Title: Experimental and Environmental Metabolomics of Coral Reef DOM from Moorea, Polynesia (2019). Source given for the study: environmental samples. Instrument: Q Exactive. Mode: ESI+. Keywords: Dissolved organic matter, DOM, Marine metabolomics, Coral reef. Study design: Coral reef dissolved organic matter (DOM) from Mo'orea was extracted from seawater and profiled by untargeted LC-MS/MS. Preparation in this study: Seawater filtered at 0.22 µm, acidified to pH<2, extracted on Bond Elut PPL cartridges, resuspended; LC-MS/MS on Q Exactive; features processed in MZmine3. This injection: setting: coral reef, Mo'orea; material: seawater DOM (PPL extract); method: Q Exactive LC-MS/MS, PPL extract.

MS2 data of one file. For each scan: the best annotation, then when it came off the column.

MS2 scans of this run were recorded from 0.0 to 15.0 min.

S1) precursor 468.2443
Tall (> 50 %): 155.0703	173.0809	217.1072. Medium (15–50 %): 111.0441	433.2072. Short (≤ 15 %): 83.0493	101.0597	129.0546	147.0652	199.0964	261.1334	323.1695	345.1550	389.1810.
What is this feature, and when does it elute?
Main product ions: 217.1072 C10H17O5+, 173.0809 C8H13O4+, 155.0703 C8H11O3+. C20H38NO11+; most likely C20H34O11 as [M+NH4]+. No structure assigned. Class: Carboxylic acids and derivatives. (p = 0.97). tR 6.0 min.
Structure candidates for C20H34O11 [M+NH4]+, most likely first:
O=C(O)CCCCC(=O)OCCOCCOCCOCCOC(=O)CCCCC(=O)O (0.07)
O=C(CCCCC(=O)OCCOCCOC(=O)CCCCC(=O)OCCO)OCCO (in silico) (0.05)
not listed (0.88)

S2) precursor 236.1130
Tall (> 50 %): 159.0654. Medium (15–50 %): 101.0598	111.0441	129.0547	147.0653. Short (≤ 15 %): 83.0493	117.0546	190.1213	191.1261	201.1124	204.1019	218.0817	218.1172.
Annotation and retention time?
C9H18NO6+; most likely C9H14O6 as [M+NH4]+. No structure assigned. (p = 0.97). tR 5.0 min.
Structure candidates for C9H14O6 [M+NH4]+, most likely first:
triacetin, CC(=O)OCC(COC(C)=O)OC(C)=O (0.23)
1,1-diacetyloxypropan-2-yl acetate, CC(=O)OC(C)C(OC(C)=O)OC(C)=O (0.09)
6-(acetyloxymethoxy)-6-oxohexanoic acid, CC(=O)OCOC(=O)CCCCC(=O)O (0.09)
3,3-diacetyloxypropyl acetate, CC(=O)OCCC(OC(C)=O)OC(C)=O (0.05)
not listed (0.54)

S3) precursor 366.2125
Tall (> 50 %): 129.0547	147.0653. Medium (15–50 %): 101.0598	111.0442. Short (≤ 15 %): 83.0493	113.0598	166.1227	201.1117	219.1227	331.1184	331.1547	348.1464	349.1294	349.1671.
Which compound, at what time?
Fragment formulas: 113.0598 C6H9O2+, 111.0442 C6H7O2+, 101.0598 C5H9O2+, 83.0493 C5H7O+. C16H32NO8+; most likely C16H28O8 as [M+NH4]+. No structure assigned. (p = 0.99). tR 5.0 min.

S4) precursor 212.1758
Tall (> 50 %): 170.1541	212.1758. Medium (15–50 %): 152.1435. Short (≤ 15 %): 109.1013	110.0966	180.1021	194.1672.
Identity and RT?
C11H22N3O+; most likely C11H21N3O as [M+H]+. No structure assigned. (p = 0.82). tR 5.4 min.

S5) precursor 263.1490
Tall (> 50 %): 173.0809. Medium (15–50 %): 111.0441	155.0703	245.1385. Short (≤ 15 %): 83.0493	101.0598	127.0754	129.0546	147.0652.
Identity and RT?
C12H23O6+; most likely C12H22O6 as [M+H]+. No structure assigned. Class: Fatty Acyls. (p = 0.99). tR 4.6 min.

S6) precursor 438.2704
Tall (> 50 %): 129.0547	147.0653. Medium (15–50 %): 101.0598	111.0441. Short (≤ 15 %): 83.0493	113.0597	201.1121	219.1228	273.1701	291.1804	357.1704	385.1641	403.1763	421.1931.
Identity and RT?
Fragments: 291.1804 C14H27O6+, 201.1121 C10H17O4+, 111.0441 C6H7O2+, 101.0598 C5H9O2+. C20H40NO9+; most likely C20H36O9 as [M+NH4]+. No structure assigned. (p = 0.97). tR 5.9 min.

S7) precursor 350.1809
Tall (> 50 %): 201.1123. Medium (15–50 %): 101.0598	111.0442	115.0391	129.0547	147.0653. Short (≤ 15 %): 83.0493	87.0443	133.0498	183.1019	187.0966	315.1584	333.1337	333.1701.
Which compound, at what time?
Peaks explained: 201.1123 C10H17O4+, 115.0391 C5H7O3+, 111.0442 C6H7O2+, 101.0598 C5H9O2+. C15H28NO8+; most likely C15H24O8 as [M+NH4]+. No structure assigned. (p = 0.99). tR 6.2 min.

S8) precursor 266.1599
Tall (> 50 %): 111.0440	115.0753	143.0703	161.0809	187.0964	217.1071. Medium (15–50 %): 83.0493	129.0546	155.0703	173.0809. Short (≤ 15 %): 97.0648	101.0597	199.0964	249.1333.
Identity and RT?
Fragments: 217.1071 C10H17O5+, 161.0809 C7H13O4+, 143.0703 C7H11O3+, 111.0440 C6H7O2+. C11H24NO6+; most likely C11H20O6 as [M+NH4]+. No structure assigned. (p = 1.00). tR 4.8 min.
Structure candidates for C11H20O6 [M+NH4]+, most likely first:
6-O-[2-(2-hydroxyethoxy)ethyl] 1-O-methyl hexanedioate, COC(=O)CCCCC(=O)OCCOCCO (in silico) (0.15)
O=C(O)CCCCCC(=O)OCCOCCO (in silico) (0.03)
not listed (0.82)

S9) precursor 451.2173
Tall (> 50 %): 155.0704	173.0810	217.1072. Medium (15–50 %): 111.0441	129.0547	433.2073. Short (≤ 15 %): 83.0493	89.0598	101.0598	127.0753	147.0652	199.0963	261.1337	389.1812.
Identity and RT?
Assigned ions: 217.1072 C10H17O5+, 173.0810 C8H13O4+, 155.0704 C8H11O3+, 111.0441 C6H7O2+. C20H35O11+; most likely C20H34O11 as [M+H]+. No structure assigned. Class: Carboxylic acids and derivatives. (p = 0.98). tR 6.0 min.
Structure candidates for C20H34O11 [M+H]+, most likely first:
O=C(O)CCCCC(=O)OCCOCCOC(=O)CCCCC(=O)OCCOCCO (in silico) (0.08)
O=C(CCCCC(=O)OCCOCCOC(=O)CCCCC(=O)OCCO)OCCO (in silico) (0.06)
not listed (0.86)

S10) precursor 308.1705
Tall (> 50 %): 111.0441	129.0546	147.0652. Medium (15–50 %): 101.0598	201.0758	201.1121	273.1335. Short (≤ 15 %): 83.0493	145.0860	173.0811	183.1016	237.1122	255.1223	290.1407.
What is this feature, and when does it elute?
C13H26NO7+; most likely C13H22O7 as [M+NH4]+. No structure assigned. (p = 0.99). tR 5.4 min.

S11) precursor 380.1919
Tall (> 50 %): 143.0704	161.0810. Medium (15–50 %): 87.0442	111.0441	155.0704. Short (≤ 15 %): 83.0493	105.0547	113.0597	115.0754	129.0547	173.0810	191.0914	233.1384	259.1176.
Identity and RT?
C16H30NO9+; most likely C16H26O9 as [M+NH4]+. No structure assigned. Class: Carboxylic acids and derivatives. (p = 0.97). tR 6.3 min.
Structure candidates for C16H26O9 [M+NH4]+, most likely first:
CC(O)CC(=O)OC(C)CC(=O)OC(C)CC(=O)OC(C)CC(=O)O (0.33)
not listed (0.67)

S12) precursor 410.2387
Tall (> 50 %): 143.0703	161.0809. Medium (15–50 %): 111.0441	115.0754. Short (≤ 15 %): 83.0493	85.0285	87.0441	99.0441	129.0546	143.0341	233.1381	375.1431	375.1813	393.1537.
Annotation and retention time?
C18H36NO9+; most likely C18H32O9 as [M+NH4]+. No structure assigned. (p = 0.99). tR 6.4 min.

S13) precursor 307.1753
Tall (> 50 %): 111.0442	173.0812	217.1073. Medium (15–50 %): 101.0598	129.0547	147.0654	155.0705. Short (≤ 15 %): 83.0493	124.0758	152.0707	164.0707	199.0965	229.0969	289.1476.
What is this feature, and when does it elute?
Fragment formulas: 217.1073 C10H17O5+, 173.0812 C8H13O4+, 155.0705 C8H11O3+, 111.0442 C6H7O2+. C14H27O7+; most likely C14H26O7 as [M+H]+. No structure assigned. Class: Fatty Acyls. (p = 0.99). tR 4.9 min.

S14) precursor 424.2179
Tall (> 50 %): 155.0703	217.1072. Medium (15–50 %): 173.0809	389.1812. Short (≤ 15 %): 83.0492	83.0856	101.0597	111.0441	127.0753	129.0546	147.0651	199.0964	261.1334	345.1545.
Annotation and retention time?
Peaks explained: 389.1812 C18H29O9+, 345.1545 C16H25O8+, 217.1072 C10H17O5+, 173.0809 C8H13O4+, 155.0703 C8H11O3+, 111.0441 C6H7O2+. C18H34NO10+; most likely C18H30O10 as [M+NH4]+. No structure assigned. Class: Carboxylic acids and derivatives. (p = 0.97). tR 5.8 min.
Structure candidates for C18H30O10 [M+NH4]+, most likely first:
O=C(O)CCCCC(=O)OCCOCCOCCOC(=O)CCCCC(=O)O (0.30)
O=C(CCCCC(=O)OCCOC(=O)CCCCC(=O)OCCO)OCCO (0.05)
O=C(O)CCCCC(=O)OCCOCCOC(=O)CCCCC(=O)OCCO (in silico) (0.03)
not listed (0.62)

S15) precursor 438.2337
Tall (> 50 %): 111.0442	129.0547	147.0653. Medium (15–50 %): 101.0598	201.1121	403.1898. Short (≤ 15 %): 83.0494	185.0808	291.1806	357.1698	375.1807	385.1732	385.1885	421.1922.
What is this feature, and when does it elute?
Fragment formulas: 111.0442 C6H7O2+, 101.0598 C5H9O2+. C19H36NO10+; most likely C19H32O10 as [M+NH4]+. No structure assigned. (p = 0.97). tR 6.3 min.

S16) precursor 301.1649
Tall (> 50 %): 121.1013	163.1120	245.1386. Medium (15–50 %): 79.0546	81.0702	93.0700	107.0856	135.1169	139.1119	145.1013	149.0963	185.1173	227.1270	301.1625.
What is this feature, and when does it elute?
Peaks explained: 245.1386 C12H21O5+, 121.1013 C9H13+. The ion is C15H25O6+. (p = 0.99). tR 5.2 min.

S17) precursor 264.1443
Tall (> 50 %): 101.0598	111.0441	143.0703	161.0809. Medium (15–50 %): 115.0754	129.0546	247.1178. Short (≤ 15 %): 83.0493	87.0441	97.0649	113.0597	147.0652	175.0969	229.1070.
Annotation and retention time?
Fragment formulas: 161.0809 C7H13O4+, 101.0598 C5H9O2+. The ion is C11H22NO6+. (p = 1.00). tR 5.9 min.

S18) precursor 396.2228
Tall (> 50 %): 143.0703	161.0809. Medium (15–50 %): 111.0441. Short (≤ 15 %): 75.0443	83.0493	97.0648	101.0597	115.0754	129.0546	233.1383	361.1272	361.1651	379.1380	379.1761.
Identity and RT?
C17H34NO9+; most likely C17H30O9 as [M+NH4]+. No structure assigned. Class: Fatty Acyls. (p = 0.98). tR 5.6 min.

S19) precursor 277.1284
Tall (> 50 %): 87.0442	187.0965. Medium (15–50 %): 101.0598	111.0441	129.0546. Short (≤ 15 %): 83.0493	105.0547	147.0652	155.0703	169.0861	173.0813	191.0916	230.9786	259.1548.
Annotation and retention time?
Fragments: 187.0965 C9H15O4+, 111.0441 C6H7O2+, 87.0442 C4H7O2+. C12H21O7+; most likely C12H20O7 as [M+H]+. No structure assigned. (p = 0.93). tR 5.1 min.
Structure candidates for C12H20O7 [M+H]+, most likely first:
3R-[3R-(3R-Hydroxybutyryloxy)-butyryloxy)buteric acid, CC(O)CC(=O)OC(C)CC(=O)OC(C)CC(=O)O (0.29)
not listed (0.71)

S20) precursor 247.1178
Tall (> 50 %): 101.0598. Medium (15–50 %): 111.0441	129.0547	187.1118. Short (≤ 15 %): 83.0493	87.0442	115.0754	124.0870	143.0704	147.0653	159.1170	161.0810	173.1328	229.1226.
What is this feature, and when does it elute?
Fragments: 161.0810 C7H13O4+, 143.0704 C7H11O3+, 115.0754 C6H11O2+, 111.0441 C6H7O2+, 101.0598 C5H9O2+, 83.0493 C5H7O+. C11H19O6+; most likely C11H18O6 as [M+H]+. No structure assigned. (p = 0.90). tR 5.9 min.

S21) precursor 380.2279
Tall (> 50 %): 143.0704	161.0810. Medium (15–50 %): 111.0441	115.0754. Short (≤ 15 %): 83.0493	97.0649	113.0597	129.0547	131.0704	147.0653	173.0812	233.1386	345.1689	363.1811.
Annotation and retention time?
Fragments: 161.0810 C7H13O4+, 143.0704 C7H11O3+, 115.0754 C6H11O2+, 113.0597 C6H9O2+, 111.0441 C6H7O2+, 83.0493 C5H7O+. C17H34NO8+; most likely C17H30O8 as [M+NH4]+. No structure assigned. (p = 1.00). tR 6.2 min.

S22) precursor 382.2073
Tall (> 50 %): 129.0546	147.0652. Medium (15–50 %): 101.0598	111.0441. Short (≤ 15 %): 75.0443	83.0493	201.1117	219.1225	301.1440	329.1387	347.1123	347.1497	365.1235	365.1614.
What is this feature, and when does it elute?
C16H32NO9+; most likely C16H28O9 as [M+NH4]+. No structure assigned. (p = 0.97). tR 4.5 min.

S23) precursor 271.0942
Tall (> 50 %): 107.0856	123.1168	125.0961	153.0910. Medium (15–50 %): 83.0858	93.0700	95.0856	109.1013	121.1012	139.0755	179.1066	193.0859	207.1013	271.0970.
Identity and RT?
C11H20KO5+; most likely C11H20O5 as [M+K]+. No structure assigned. Another ion of the same compound would help confirm this. (p = 0.92). tR 5.8 min.

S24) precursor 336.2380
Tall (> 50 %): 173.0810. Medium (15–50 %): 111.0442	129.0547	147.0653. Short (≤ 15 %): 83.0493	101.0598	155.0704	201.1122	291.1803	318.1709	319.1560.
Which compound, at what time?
C16H34NO6+; most likely C16H30O6 as [M+NH4]+. No structure assigned. (p = 0.90). tR 5.5 min.

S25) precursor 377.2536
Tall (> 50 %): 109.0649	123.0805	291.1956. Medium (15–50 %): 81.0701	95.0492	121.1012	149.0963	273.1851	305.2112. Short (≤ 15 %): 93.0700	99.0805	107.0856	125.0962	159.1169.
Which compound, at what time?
C19H37O7+; most likely C19H36O7 as [M+H]+. No structure assigned. Class: Fatty Acyls. (p = 0.99). tR 6.0 min.

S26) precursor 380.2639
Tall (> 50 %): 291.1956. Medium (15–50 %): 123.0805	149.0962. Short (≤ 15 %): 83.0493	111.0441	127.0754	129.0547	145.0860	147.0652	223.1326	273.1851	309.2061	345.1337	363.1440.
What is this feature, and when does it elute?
C18H38NO7+; most likely C18H34O7 as [M+NH4]+. No structure assigned. (p = 0.90). tR 5.6 min.

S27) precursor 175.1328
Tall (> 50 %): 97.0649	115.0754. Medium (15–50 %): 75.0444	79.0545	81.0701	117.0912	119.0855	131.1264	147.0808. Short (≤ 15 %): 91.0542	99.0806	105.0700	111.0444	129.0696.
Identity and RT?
C9H19O3+; most likely C9H18O3 as [M+H]+. No structure assigned. (p = 0.86). tR 4.6 min.
